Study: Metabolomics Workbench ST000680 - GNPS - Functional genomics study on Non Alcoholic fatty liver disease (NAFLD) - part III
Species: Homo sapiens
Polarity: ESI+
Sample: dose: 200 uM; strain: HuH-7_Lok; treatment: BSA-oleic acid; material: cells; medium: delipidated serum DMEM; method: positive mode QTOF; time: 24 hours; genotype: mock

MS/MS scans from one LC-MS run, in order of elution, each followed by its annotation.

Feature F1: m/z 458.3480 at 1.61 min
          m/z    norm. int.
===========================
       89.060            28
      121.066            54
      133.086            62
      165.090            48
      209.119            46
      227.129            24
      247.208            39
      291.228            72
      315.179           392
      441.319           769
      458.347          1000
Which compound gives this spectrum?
Ion C25H48NO6+, likely [M+NH4]+ of C25H44O6; structure open. Class: Benzene and substituted derivatives.
Ranked candidates for C25H44O6 [M+NH4]+: CCCCCCC(C)(C)c1ccc(OCCOCCOCCOCCOCCO)cc1: 50%; CCCCCCCCCc1ccc(OCCOCCOCCOCCOCCO)cc1: 6%; CCC(C)CCC(CC)c1ccc(OCCOCCOCCOCCOCCO)cc1: 4%; CCCCCC(C)(CC)c1ccc(OCCOCCOCCOCCOCCO)cc1: 4%; something else: 36%

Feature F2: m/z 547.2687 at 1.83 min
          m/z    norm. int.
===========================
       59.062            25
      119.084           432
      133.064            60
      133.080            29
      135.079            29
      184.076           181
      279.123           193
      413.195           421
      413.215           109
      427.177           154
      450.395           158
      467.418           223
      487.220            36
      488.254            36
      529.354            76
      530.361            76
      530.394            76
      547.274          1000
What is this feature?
No confident match or formula.

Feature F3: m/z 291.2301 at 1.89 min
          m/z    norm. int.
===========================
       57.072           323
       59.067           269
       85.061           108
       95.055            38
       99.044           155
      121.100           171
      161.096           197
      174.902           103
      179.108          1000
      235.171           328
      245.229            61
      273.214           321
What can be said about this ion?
Ion C19H31O2+, likely [M+H]+ of C19H30O2; structure open.
Ranked candidates for C19H30O2 [M+H]+: 1-(3,5-ditert-butyl-4-hydroxyphenyl)pentan-1-one, CCCCC(=O)c1cc(C(C)(C)C)c(O)c(C(C)(C)C)c1: 10%; something else: 90%

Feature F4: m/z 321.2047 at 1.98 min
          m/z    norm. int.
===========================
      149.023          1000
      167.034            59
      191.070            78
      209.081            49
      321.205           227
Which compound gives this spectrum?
Main product ions: 191.070 C11H11O3+, 167.034 C8H7O4+, 149.023 C8H5O3+. Ion C19H29O4+, likely [M+H]+ of C19H28O4; structure open. Class: Benzene and substituted derivatives.
Ranked candidates for C19H28O4 [M+H]+: CCCCCCC(C)OC(=O)c1ccccc1C(=O)OCCC (in silico): 14%; Phthalic acid, octyl propyl ester, CCCCCCCCOC(=O)c1ccccc1C(=O)OCCC: 9%; 2-undecoxycarbonylbenzoic acid, CCCCCCCCCCCOC(=O)c1ccccc1C(=O)O: 6%; 2-O-(2-ethylhexyl) 1-O-propyl benzene-1,2-dicarboxylate, CCCCC(CC)COC(=O)c1ccccc1C(=O)OCCC: 3%; CCCCCC(CC)OC(=O)c1ccccc1C(=O)OCCC (in silico): 3%; something else: 65%

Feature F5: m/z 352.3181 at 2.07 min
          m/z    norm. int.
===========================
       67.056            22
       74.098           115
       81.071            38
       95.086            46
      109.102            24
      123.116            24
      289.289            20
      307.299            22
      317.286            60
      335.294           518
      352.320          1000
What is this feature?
Composition C22H42NO2+; not identified further.

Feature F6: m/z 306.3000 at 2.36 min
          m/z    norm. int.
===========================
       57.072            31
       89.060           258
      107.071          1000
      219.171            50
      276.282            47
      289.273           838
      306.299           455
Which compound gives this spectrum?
Ion C17H40NO3+, likely [M+NH4]+ of C17H36O3; structure open. Class: Organooxygen compounds.
Ranked candidates for C17H36O3 [M+NH4]+: 2-(2-tridecoxyethoxy)ethanol, CCCCCCCCCCCCCOCCOCCO: 44%; 2-[2-(11-methyldodecoxy)ethoxy]ethanol, CC(C)CCCCCCCCCCOCCOCCO: 3%; something else: 53%

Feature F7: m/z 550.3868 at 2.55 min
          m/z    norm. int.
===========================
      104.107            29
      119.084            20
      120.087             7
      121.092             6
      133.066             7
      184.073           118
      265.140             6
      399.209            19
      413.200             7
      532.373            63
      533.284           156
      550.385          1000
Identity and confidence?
[M+H]+ of LPC 20:1, C28H56NO7P (rule-based lipid annotation).

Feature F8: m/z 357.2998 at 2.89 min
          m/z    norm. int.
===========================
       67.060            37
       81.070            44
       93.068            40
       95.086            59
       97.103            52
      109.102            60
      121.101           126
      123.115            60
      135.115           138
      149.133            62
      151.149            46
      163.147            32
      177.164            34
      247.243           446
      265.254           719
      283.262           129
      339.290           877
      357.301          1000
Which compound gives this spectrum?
Lipid MG 18:1 (C21H40O4, [M+H]+); chains and positions are not fixed.

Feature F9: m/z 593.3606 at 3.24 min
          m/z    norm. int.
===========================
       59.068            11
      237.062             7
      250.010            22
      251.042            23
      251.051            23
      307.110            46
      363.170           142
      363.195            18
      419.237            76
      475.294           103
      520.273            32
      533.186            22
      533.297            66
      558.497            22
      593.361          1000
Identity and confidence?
Unknown.

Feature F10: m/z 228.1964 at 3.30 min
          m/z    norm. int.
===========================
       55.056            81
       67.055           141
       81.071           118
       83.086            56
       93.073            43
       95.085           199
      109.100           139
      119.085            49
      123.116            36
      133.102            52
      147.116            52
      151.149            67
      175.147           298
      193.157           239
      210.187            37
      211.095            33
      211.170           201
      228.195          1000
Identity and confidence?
Composition C13H26NO2+; not identified further.

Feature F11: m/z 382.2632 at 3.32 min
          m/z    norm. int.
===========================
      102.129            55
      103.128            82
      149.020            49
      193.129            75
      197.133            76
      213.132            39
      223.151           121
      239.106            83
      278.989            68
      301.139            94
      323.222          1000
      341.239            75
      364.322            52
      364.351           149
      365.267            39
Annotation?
Not annotated.

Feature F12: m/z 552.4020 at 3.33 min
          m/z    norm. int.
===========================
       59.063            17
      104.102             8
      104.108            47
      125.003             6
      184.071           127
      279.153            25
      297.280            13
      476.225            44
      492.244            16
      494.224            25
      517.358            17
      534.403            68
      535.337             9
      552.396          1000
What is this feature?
Peaks explained: 297.280 C19H37O2+, 104.108 C5H14NO+. [M+H]+ of LPC 20:0, C28H58NO7P (rule-based lipid annotation).

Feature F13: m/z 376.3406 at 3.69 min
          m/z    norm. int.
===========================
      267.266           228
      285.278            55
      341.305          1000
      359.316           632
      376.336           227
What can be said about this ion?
Ion C21H46NO4+, likely [M+NH4]+ of C21H42O4; structure open. Class: Glycerolipids.

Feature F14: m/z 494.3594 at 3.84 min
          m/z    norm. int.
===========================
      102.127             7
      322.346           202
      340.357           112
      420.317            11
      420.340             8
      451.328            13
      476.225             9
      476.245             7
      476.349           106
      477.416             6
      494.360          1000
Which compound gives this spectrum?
Fragments: 340.357 C22H46NO+, 322.346 C22H44N+. Lipid LPE O-20:1 (C25H52NO6P, [M+H]+); chains and positions are not fixed.

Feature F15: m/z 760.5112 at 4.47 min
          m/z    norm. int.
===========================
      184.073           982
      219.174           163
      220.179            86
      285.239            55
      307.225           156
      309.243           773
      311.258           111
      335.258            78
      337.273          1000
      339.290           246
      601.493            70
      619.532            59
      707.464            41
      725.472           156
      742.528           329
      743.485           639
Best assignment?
Composition C40H75NO10P+; not identified further. Class: Glycerophospholipids.

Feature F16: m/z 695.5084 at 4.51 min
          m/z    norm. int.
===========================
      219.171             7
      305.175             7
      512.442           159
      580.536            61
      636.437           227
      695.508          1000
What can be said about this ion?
Lipid SM 32:2;O2 (C37H73N2O6P, [M+Na]+); chains and positions are not fixed.

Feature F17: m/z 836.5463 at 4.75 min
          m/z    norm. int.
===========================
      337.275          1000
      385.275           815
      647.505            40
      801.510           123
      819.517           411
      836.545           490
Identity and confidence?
Assigned ions: 819.517 C46H76O10P+, 801.510 C46H74O9P+, 385.275 C25H37O3+, 337.275 C21H37O3+. Ion C46H79NO10P+, likely [M+NH4]+ of C46H75O10P; structure open.

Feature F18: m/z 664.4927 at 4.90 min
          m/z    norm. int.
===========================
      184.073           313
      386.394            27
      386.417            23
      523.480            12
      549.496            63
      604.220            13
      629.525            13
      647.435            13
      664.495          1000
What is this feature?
phosphatidylcholine; PC 27:0; C35H70NO8P; [M+H]+.

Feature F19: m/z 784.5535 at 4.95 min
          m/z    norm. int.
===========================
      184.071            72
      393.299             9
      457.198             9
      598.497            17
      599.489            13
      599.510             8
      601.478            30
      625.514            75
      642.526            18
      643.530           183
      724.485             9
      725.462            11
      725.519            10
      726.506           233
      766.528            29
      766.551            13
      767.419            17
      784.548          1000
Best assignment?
Assigned ions: 726.506 C40H73NO8P+, 643.530 C41H71O5+. Composition C43H79NO9P+; not identified further. Class: Glycerophospholipids.

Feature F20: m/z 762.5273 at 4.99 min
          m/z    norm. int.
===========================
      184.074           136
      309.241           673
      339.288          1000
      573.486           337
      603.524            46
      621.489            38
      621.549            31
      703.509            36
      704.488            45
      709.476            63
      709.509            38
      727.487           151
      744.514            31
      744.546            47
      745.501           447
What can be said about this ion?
Fragment formulas: 745.501 C40H74O10P+, 573.486 C37H65O4+, 339.288 C21H39O3+, 309.241 C19H33O3+. [M+NH4]+ of PG 34:3, C40H73O10P (rule-based lipid annotation).

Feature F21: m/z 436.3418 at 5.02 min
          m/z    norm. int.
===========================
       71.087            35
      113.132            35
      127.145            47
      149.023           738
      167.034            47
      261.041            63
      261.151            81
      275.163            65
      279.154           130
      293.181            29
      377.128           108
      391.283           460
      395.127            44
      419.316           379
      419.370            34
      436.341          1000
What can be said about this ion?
Ion C26H46NO4+, likely [M+NH4]+ of C26H42O4; structure open. Class: Benzene and substituted derivatives.

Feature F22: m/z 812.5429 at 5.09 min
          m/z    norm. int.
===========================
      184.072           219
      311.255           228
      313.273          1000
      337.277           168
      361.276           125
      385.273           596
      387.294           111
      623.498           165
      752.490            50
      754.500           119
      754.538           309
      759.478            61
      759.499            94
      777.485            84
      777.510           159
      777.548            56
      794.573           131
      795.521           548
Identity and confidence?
Composition C44H79NO10P+; not identified further.

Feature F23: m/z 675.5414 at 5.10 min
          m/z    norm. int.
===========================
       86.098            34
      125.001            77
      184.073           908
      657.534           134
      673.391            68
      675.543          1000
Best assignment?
Lipid: SM 32:1;O2 (C37H75N2O6P, [M+H]+).

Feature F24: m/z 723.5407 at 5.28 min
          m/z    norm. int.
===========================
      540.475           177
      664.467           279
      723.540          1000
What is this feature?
Ion C39H77N2NaO6P+, likely [M+Na]+ of C39H77N2O6P; structure open.

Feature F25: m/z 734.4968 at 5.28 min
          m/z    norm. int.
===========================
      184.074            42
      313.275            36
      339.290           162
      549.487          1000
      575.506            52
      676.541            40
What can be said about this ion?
[M+H]+ of PS 32:1, C38H72NO10P (rule-based lipid annotation). Only the total of carbons and double bonds is known.

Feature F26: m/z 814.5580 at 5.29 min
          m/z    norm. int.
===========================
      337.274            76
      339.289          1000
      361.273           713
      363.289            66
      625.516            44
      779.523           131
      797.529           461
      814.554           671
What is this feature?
Ion C44H81NO10P+, likely [M+NH4]+ of C44H77O10P; structure open.

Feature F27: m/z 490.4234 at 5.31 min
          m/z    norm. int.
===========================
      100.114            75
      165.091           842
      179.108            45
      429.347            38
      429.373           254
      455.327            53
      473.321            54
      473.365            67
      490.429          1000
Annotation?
Fragments: 429.373 C29H49O2+, 179.108 C11H15O2+, 165.091 C10H13O2+. Composition C31H56NO3+; not identified further. Class: Prenol lipids.

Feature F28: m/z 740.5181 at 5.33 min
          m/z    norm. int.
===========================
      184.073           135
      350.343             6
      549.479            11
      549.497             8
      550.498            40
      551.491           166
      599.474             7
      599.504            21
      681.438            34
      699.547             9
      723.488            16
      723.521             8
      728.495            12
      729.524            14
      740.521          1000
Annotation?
Main product ions: 599.504 C39H67O4+, 184.073 C5H15NO4P+. Level 4: C41H75NO8P+.

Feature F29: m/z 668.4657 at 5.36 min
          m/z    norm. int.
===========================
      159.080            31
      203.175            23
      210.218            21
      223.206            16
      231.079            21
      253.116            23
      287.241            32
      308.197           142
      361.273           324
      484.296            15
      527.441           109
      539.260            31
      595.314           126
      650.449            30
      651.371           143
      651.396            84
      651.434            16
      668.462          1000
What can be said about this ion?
Peaks explained: 361.273 C23H37O3+, 308.197 C14H31NO4P+, 223.206 C15H27O+, 159.080 C11H11O+. Ion C37H67NO7P+, likely [M+H]+ of C37H66NO7P; structure open.
